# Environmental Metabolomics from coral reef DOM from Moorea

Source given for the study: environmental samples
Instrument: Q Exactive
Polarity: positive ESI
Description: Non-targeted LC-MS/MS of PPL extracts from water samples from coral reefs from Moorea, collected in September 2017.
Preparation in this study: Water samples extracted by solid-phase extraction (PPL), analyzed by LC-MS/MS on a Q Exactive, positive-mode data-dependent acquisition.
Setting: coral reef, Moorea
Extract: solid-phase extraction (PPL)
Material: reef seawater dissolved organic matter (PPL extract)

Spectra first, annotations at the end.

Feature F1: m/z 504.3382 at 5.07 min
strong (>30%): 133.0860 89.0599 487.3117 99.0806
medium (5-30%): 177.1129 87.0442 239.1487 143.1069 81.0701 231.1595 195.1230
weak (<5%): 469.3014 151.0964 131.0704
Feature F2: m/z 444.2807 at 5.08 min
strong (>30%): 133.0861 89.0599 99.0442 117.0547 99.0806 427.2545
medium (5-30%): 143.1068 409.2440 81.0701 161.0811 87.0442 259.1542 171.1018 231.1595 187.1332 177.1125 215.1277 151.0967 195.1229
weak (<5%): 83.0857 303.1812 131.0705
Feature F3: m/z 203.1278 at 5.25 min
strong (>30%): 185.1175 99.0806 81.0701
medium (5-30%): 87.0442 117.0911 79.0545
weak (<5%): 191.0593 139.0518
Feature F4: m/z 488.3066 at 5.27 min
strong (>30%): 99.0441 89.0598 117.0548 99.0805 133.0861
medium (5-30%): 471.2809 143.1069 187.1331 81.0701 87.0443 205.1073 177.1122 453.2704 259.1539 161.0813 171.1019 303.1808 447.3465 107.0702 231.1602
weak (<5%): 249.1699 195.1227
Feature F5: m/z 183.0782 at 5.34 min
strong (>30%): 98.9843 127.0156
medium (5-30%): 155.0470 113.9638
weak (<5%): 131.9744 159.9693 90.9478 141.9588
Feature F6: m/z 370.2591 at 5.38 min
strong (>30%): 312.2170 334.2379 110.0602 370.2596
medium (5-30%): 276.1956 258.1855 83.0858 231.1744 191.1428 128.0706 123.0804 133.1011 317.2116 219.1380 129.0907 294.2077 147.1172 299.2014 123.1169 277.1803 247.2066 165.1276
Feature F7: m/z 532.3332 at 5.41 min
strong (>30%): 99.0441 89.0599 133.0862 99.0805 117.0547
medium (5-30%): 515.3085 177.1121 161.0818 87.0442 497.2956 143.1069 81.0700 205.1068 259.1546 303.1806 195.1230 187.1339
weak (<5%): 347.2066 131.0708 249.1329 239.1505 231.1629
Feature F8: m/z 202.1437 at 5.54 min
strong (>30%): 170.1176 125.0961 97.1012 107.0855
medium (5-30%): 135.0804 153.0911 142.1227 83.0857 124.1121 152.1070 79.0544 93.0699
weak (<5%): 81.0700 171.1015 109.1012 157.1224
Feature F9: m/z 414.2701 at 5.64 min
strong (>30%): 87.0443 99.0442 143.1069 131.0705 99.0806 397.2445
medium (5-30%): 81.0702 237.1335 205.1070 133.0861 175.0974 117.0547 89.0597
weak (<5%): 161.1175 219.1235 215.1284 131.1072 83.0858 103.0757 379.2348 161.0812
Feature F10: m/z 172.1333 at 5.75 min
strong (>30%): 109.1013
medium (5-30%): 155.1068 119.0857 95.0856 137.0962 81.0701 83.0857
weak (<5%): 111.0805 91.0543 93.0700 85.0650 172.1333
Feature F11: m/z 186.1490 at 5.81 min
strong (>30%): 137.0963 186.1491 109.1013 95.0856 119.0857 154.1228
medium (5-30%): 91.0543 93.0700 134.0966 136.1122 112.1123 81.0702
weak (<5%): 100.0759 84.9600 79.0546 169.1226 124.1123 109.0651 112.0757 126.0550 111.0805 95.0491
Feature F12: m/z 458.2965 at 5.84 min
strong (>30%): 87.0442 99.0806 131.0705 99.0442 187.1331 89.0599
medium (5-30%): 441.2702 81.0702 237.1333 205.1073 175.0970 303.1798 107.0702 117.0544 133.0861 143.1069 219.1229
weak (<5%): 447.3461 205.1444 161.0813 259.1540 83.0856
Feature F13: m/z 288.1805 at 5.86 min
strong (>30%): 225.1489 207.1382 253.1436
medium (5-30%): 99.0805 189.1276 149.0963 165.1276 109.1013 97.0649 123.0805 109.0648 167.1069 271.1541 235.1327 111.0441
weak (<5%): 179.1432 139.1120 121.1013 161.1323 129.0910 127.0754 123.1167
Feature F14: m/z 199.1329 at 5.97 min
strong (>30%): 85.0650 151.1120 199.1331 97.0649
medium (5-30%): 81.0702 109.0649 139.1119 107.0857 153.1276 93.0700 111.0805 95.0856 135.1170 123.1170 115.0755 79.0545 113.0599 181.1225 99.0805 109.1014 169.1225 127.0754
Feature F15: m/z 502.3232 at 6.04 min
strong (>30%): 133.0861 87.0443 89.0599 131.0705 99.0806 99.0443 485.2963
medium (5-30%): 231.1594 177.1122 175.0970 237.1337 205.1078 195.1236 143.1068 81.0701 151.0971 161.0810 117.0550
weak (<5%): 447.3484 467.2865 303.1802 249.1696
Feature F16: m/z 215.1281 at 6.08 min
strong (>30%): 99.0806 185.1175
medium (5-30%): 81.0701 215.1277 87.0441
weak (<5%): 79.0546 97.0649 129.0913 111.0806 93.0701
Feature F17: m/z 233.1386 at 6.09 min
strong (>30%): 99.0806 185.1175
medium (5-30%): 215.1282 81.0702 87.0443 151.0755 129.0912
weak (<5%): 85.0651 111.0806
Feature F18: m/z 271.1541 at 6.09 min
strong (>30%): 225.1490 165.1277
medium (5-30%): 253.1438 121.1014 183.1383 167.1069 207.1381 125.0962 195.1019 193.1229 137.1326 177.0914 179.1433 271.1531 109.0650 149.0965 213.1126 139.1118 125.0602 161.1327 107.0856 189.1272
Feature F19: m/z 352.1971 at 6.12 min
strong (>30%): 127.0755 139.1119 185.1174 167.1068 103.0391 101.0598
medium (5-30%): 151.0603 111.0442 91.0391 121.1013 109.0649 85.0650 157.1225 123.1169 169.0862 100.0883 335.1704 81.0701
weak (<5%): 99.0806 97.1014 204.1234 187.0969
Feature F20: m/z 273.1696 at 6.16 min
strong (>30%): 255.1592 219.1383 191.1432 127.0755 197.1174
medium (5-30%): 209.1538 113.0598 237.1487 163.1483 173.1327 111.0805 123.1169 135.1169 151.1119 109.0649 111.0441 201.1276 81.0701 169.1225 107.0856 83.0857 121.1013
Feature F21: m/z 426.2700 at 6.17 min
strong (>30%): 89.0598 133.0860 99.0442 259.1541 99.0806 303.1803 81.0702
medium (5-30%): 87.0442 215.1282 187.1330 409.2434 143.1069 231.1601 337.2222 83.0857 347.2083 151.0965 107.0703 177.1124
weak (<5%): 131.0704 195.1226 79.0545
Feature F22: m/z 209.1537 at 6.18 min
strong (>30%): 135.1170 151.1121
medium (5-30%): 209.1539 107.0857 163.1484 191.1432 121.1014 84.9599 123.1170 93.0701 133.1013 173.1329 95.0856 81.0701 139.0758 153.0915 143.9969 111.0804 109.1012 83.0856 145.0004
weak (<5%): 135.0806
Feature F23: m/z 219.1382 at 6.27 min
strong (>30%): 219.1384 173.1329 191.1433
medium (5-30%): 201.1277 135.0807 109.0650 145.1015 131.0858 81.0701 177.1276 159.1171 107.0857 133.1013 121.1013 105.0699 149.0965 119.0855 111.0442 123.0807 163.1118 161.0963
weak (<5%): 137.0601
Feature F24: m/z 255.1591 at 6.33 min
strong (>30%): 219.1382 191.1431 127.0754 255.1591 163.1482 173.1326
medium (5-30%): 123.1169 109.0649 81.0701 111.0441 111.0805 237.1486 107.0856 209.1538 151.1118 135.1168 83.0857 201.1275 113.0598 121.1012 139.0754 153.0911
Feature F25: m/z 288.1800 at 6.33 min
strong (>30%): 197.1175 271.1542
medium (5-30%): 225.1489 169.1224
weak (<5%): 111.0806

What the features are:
F1 (504.3382): Ion C22H50NO11+, likely [M+NH4]+ of C22H46O11; structure open.
Fragment ions: 487.3117 = C22H47O11+ | 239.1487 = C10H23O6+ | 231.1595 = C12H23O4+ | 195.1230 = C8H19O5+ | 177.1129 = C8H17O4+ | 143.1069 = C8H15O2+ | 133.0860 = C6H13O3+ | 99.0806 = C6H11O+ | 89.0599 = C4H9O2+ | 87.0442 = C4H7O2+ | 81.0701 = C6H9+
F2 (444.2807): Ion C19H42NO10+, likely [M+NH4]+ of C19H38O10; structure open.
Fragment ions: 427.2545 = C19H39O10+ | 409.2440 = C19H37O9+ | 231.1595 = C12H23O4+ | 215.1277 = C11H19O4+ | 195.1229 = C8H19O5+ | 187.1332 = C10H19O3+ | 177.1125 = C8H17O4+ | 171.1018 = C9H15O3+ | 161.0811 = C7H13O4+ | 143.1068 = C8H15O2+ | 133.0861 = C6H13O3+ | 117.0547 = C5H9O3+ | 99.0806 = C6H11O+ | 99.0442 = C5H7O2+ | 89.0599 = C4H9O2+ | 87.0442 = C4H7O2+ | 83.0857 = C6H11+ | 81.0701 = C6H9+
F3 (203.1278): Ion C10H19O4+, likely [M+H]+ of C10H18O4; structure open.
Fragment ions: 185.1175 = C10H17O3+ | 117.0911 = C6H13O2+ | 99.0806 = C6H11O+ | 87.0442 = C4H7O2+ | 81.0701 = C6H9+ | 79.0545 = C6H7+
F4 (488.3066): Ion C21H46NO11+, likely [M+NH4]+ of C21H42O11; structure open. Confidence 0.98.
Fragment ions: 471.2809 = C21H43O11+ | 453.2704 = C21H41O10+ | 259.1539 = C13H23O5+ | 249.1699 = C12H25O5+ | 231.1602 = C12H23O4+ | 205.1073 = C9H17O5+ | 187.1331 = C10H19O3+ | 177.1122 = C8H17O4+ | 171.1019 = C9H15O3+ | 161.0813 = C7H13O4+ | 143.1069 = C8H15O2+ | 133.0861 = C6H13O3+ | 117.0548 = C5H9O3+ | 107.0702 = C4H11O3+ | 99.0805 = C6H11O+ | 99.0441 = C5H7O2+ | 89.0598 = C4H9O2+ | 87.0443 = C4H7O2+ | 81.0701 = C6H9+
F5 (183.0782): C6H15O4P, seen as [M+H]+; assigned to Triethyl phosphate, CCOP(=O)(OCC)OCC.
Fragment ions: 155.0470 = C4H12O4P+ | 127.0156 = C2H8O4P+ | 98.9843 = H4O4P+
Candidates for C6H15O4P [M+H]+, with the chance of each: 0.97 Triethyl phosphate, CCOP(=O)(OCC)OCC | 0.03 something else
F6 (370.2591): The ion is C20H36NO5+. Confidence 0.99.
Fragment ions: 370.2596 = precursor | 334.2379 = C20H32NO3+ | 317.2116 = C20H29O3+ | 312.2170 = C17H30NO4+ | 299.2014 = C20H27O2+ | 294.2077 = C17H28NO3+ | 277.1803 = C17H25O3+ | 276.1956 = C17H26NO2+ | 258.1855 = C17H24NO+ | 247.2066 = C17H27O+ | 191.1428 = C13H19O+ | 165.1276 = C11H17O+ | 147.1172 = C11H15+ | 133.1011 = C10H13+ | 129.0907 = C7H13O2+ | 128.0706 = C6H10NO2+ | 123.0804 = C8H11O+ | 110.0602 = C6H8NO+ | 83.0858 = C6H11+
F7 (532.3332): Ion C23H50NO12+, likely [M+NH4]+ of C23H46O12; structure open. Confidence 0.99.
Fragment ions: 515.3085 = C23H47O12+ | 497.2956 = C23H45O11+ | 259.1546 = C13H23O5+ | 205.1068 = C9H17O5+ | 195.1230 = C8H19O5+ | 187.1339 = C10H19O3+ | 177.1121 = C8H17O4+ | 161.0818 = C7H13O4+ | 143.1069 = C8H15O2+ | 133.0862 = C6H13O3+ | 117.0547 = C5H9O3+ | 99.0805 = C6H11O+ | 99.0441 = C5H7O2+ | 89.0599 = C4H9O2+ | 87.0442 = C4H7O2+ | 81.0700 = C6H9+
F8 (202.1437): The ion is C10H20NO3+. Confidence 1.00.
Fragment ions: 170.1176 = C9H16NO2+ | 153.0911 = C9H13O2+ | 152.1070 = C9H14NO+ | 142.1227 = C8H16NO+ | 135.0804 = C9H11O+ | 125.0961 = C8H13O+ | 124.1121 = C8H14N+ | 107.0855 = C8H11+ | 97.1012 = C7H13+ | 93.0699 = C7H9+ | 83.0857 = C6H11+ | 79.0544 = C6H7+
F9 (414.2701): Tentative composition C18H40NO9+. Confidence 0.77.
Fragment ions: 397.2445 = C18H37O9+ | 237.1335 = C10H21O6+ | 205.1070 = C9H17O5+ | 175.0974 = C8H15O4+ | 143.1069 = C8H15O2+ | 133.0861 = C6H13O3+ | 131.0705 = C6H11O3+ | 117.0547 = C5H9O3+ | 99.0806 = C6H11O+ | 99.0442 = C5H7O2+ | 89.0597 = C4H9O2+ | 87.0443 = C4H7O2+ | 81.0702 = C6H9+
F10 (172.1333): Ion C9H18NO2+, likely [M+NH4]+ of C9H14O2; structure open.
Fragment ions: 172.1333 = precursor | 155.1068 = C9H15O2+ | 137.0962 = C9H13O+ | 119.0857 = C9H11+ | 109.1013 = C8H13+ | 95.0856 = C7H11+ | 83.0857 = C6H11+ | 81.0701 = C6H9+
F11 (186.1490): The ion is C10H20NO2+. Confidence 1.00.
Fragment ions: 186.1491 = precursor | 154.1228 = C9H16NO+ | 137.0963 = C9H13O+ | 136.1122 = C9H14N+ | 134.0966 = C9H12N+ | 119.0857 = C9H11+ | 112.1123 = C7H14N+ | 109.1013 = C8H13+ | 100.0759 = C5H10NO+ | 95.0856 = C7H11+ | 93.0700 = C7H9+ | 91.0543 = C7H7+ | 81.0702 = C6H9+
F12 (458.2965): Tentative composition C20H44NO10+. Confidence 0.81.
Fragment ions: 441.2702 = C20H41O10+ | 237.1333 = C10H21O6+ | 219.1229 = C10H19O5+ | 205.1444 = C10H21O4+ | 205.1073 = C9H17O5+ | 187.1331 = C10H19O3+ | 175.0970 = C8H15O4+ | 161.0813 = C7H13O4+ | 143.1069 = C8H15O2+ | 133.0861 = C6H13O3+ | 131.0705 = C6H11O3+ | 117.0544 = C5H9O3+ | 107.0702 = C4H11O3+ | 99.0806 = C6H11O+ | 99.0442 = C5H7O2+ | 89.0599 = C4H9O2+ | 87.0442 = C4H7O2+ | 81.0702 = C6H9+
F13 (288.1805): The ion is C14H26NO5+. Confidence 1.00.
Fragment ions: 271.1541 = C14H23O5+ | 253.1436 = C14H21O4+ | 235.1327 = C14H19O3+ | 225.1489 = C13H21O3+ | 207.1382 = C13H19O2+ | 189.1276 = C13H17O+ | 179.1432 = C12H19O+ | 167.1069 = C10H15O2+ | 165.1276 = C11H17O+ | 149.0963 = C10H13O+ | 123.0805 = C8H11O+ | 111.0441 = C6H7O2+ | 109.1013 = C8H13+ | 109.0648 = C7H9O+ | 99.0805 = C6H11O+ | 97.0649 = C6H9O+
F14 (199.1329): Ion C11H19O3+, likely [M+H]+ of C11H18O3; structure open. Confidence 0.85.
Fragment ions: 199.1331 = precursor | 181.1225 = C11H17O2+ | 169.1225 = C10H17O2+ | 153.1276 = C10H17O+ | 139.1119 = C9H15O+ | 127.0754 = C7H11O2+ | 115.0755 = C6H11O2+ | 113.0599 = C6H9O2+ | 111.0805 = C7H11O+ | 109.1014 = C8H13+ | 109.0649 = C7H9O+ | 107.0857 = C8H11+ | 99.0805 = C6H11O+ | 97.0649 = C6H9O+ | 95.0856 = C7H11+ | 93.0700 = C7H9+ | 85.0650 = C5H9O+ | 81.0702 = C6H9+ | 79.0545 = C6H7+
F15 (502.3232): Ion C22H48NO11+, likely [M+NH4]+ of C22H44O11; structure open. Confidence 0.98.
Fragment ions: 485.2963 = C22H45O11+ | 237.1337 = C10H21O6+ | 231.1594 = C12H23O4+ | 205.1078 = C9H17O5+ | 195.1236 = C8H19O5+ | 177.1122 = C8H17O4+ | 175.0970 = C8H15O4+ | 161.0810 = C7H13O4+ | 143.1068 = C8H15O2+ | 133.0861 = C6H13O3+ | 131.0705 = C6H11O3+ | 117.0550 = C5H9O3+ | 99.0806 = C6H11O+ | 99.0443 = C5H7O2+ | 89.0599 = C4H9O2+ | 87.0443 = C4H7O2+ | 81.0701 = C6H9+
F16 (215.1281): Tentative composition C11H19O4+. Confidence 0.77.
Fragment ions: 215.1277 = precursor | 185.1175 = C10H17O3+ | 99.0806 = C6H11O+ | 87.0441 = C4H7O2+ | 81.0701 = C6H9+ | 79.0546 = C6H7+
F17 (233.1386): Ion C11H21O5+, likely [M+H]+ of C11H20O5; structure open. Confidence 0.72.
Fragment ions: 215.1282 = C11H19O4+ | 185.1175 = C10H17O3+ | 151.0755 = C9H11O2+ | 129.0912 = C7H13O2+ | 99.0806 = C6H11O+ | 87.0443 = C4H7O2+ | 81.0702 = C6H9+
Candidates for C11H20O5 [M+H]+, with the chance of each: 0.19 CCC1(OC)OOC(C)(C)CC1C(=O)OC | 0.07 bis(5-methyl-1,3-dioxan-5-yl)methanol, CC1(C(O)C2(C)COCOC2)COCOC1 | 0.74 something else
F18 (271.1541): The ion is C14H23O5+.
Fragment ions: 271.1531 = precursor | 253.1438 = C14H21O4+ | 225.1490 = C13H21O3+ | 213.1126 = C11H17O4+ | 207.1381 = C13H19O2+ | 195.1019 = C11H15O3+ | 193.1229 = C12H17O2+ | 189.1272 = C13H17O+ | 183.1383 = C11H19O2+ | 179.1433 = C12H19O+ | 177.0914 = C11H13O2+ | 167.1069 = C10H15O2+ | 165.1277 = C11H17O+ | 161.1327 = C12H17+ | 149.0965 = C10H13O+ | 139.1118 = C9H15O+ | 137.1326 = C10H17+ | 125.0962 = C8H13O+ | 125.0602 = C7H9O2+ | 109.0650 = C7H9O+ | 107.0856 = C8H11+
F19 (352.1971): Tentative composition C15H30NO8+. Confidence 0.67.
Fragment ions: 335.1704 = C15H27O8+ | 185.1174 = C10H17O3+ | 169.0862 = C9H13O3+ | 167.1068 = C10H15O2+ | 157.1225 = C9H17O2+ | 151.0603 = C5H11O5+ | 139.1119 = C9H15O+ | 127.0755 = C7H11O2+ | 111.0442 = C6H7O2+ | 109.0649 = C7H9O+ | 103.0391 = C4H7O3+ | 101.0598 = C5H9O2+ | 99.0806 = C6H11O+ | 91.0391 = C3H7O3+ | 85.0650 = C5H9O+ | 81.0701 = C6H9+
F20 (273.1696): Ion C14H25O5+, likely [M+H]+ of C14H24O5; structure open. Confidence 0.97.
Fragment ions: 255.1592 = C14H23O4+ | 237.1487 = C14H21O3+ | 219.1383 = C14H19O2+ | 209.1538 = C13H21O2+ | 201.1276 = C14H17O+ | 197.1174 = C11H17O3+ | 191.1432 = C13H19O+ | 173.1327 = C13H17+ | 169.1225 = C10H17O2+ | 163.1483 = C12H19+ | 127.0755 = C7H11O2+ | 113.0598 = C6H9O2+ | 111.0805 = C7H11O+ | 111.0441 = C6H7O2+ | 109.0649 = C7H9O+ | 107.0856 = C8H11+ | 83.0857 = C6H11+ | 81.0701 = C6H9+
F21 (426.2700): Ion C19H40NO9+, likely [M+NH4]+ of C19H36O9; structure open. Confidence 0.90.
Fragment ions: 409.2434 = C19H37O9+ | 347.2083 = C17H31O7+ | 337.2222 = C16H33O7+ | 231.1601 = C12H23O4+ | 215.1282 = C11H19O4+ | 195.1226 = C8H19O5+ | 187.1330 = C10H19O3+ | 177.1124 = C8H17O4+ | 143.1069 = C8H15O2+ | 133.0860 = C6H13O3+ | 131.0704 = C6H11O3+ | 107.0703 = C4H11O3+ | 99.0806 = C6H11O+ | 99.0442 = C5H7O2+ | 89.0598 = C4H9O2+ | 87.0442 = C4H7O2+ | 83.0857 = C6H11+ | 81.0702 = C6H9+
F22 (209.1537): The ion is C13H21O2+. Confidence 1.00. Co-elutes with F20, which gives this ion as a fragment: possibly formed in the source.
Fragment ions: 209.1539 = precursor | 191.1432 = C13H19O+ | 173.1329 = C13H17+ | 163.1484 = C12H19+ | 153.0915 = C9H13O2+ | 139.0758 = C8H11O2+ | 135.0806 = C9H11O+ | 133.1013 = C10H13+ | 111.0804 = C7H11O+ | 109.1012 = C8H13+ | 107.0857 = C8H11+ | 95.0856 = C7H11+ | 93.0701 = C7H9+ | 83.0856 = C6H11+ | 81.0701 = C6H9+
F23 (219.1382): The ion is C14H19O2+. Possibly an in-source product of F24.
Fragment ions: 219.1384 = precursor | 201.1277 = C14H17O+ | 191.1433 = C13H19O+ | 177.1276 = C12H17O+ | 173.1329 = C13H17+ | 163.1118 = C11H15O+ | 161.0963 = C11H13O+ | 159.1171 = C12H15+ | 149.0965 = C10H13O+ | 145.1015 = C11H13+ | 137.0601 = C8H9O2+ | 135.0807 = C9H11O+ | 133.1013 = C10H13+ | 131.0858 = C10H11+ | 123.0807 = C8H11O+ | 119.0855 = C9H11+ | 111.0442 = C6H7O2+ | 109.0650 = C7H9O+ | 107.0857 = C8H11+ | 105.0699 = C8H9+ | 81.0701 = C6H9+
F24 (255.1591): The ion is C14H23O4+.
Fragment ions: 255.1591 = precursor | 237.1486 = C14H21O3+ | 219.1382 = C14H19O2+ | 209.1538 = C13H21O2+ | 201.1275 = C14H17O+ | 191.1431 = C13H19O+ | 173.1326 = C13H17+ | 163.1482 = C12H19+ | 153.0911 = C9H13O2+ | 139.0754 = C8H11O2+ | 127.0754 = C7H11O2+ | 113.0598 = C6H9O2+ | 111.0805 = C7H11O+ | 111.0441 = C6H7O2+ | 109.0649 = C7H9O+ | 107.0856 = C8H11+ | 83.0857 = C6H11+ | 81.0701 = C6H9+
F25 (288.1800): Ion C14H26NO5+, likely [M+NH4]+ of C14H22O5; structure open. Confidence 0.99.
Fragment ions: 271.1542 = C14H23O5+ | 225.1489 = C13H21O3+ | 197.1175 = C11H17O3+ | 169.1224 = C10H17O2+
